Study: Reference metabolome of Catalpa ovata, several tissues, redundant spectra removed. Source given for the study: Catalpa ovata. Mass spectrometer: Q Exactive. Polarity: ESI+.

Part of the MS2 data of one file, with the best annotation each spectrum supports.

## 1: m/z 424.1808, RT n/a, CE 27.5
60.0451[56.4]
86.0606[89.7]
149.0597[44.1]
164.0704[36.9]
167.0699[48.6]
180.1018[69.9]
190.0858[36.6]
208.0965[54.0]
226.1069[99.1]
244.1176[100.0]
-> Composition C17H30NO11+; not identified further.
Peak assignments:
  244.1176 = C11H18NO5+ (C6H12O6 lost)
  226.1069 = C11H16NO4+ (C6H14O7 lost)
  208.0965 = C11H14NO3+
  190.0858 = C11H12NO2+
  180.1018 = C10H14NO2+
  167.0699 = C9H11O3+
  164.0704 = C9H10NO2+
  149.0597 = C9H9O2+
  86.0606 = C4H8NO+
  60.0451 = C2H6NO+

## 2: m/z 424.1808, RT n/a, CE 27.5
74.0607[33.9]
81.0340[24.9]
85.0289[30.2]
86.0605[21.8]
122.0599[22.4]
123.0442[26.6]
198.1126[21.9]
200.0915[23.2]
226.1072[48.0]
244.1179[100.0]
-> Composition C17H30NO11+; not identified further.
Peak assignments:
  244.1179 = C11H18NO5+ (C6H12O6 lost)
  226.1072 = C11H16NO4+ (C6H14O7 lost)
  200.0915 = C9H14NO4+
  198.1126 = C10H16NO3+
  123.0442 = C7H7O2+
  122.0599 = C7H8NO+
  86.0605 = C4H8NO+
  85.0289 = C4H5O2+
  81.0340 = C5H5O+
  74.0607 = C3H8NO+

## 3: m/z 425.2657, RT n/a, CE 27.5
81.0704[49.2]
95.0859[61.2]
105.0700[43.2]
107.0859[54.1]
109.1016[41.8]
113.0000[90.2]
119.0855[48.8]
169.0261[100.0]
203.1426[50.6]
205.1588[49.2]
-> Ion formula probably C25H38NaO4+.
Peak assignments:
  205.1588 = C14H21O+
  203.1426 = C14H19O+
  169.0261 = C9H6NaO2+
  119.0855 = C9H11+
  109.1016 = C8H13+
  107.0859 = C8H11+
  105.0700 = C8H9+
  95.0859 = C7H11+
  81.0704 = C6H9+
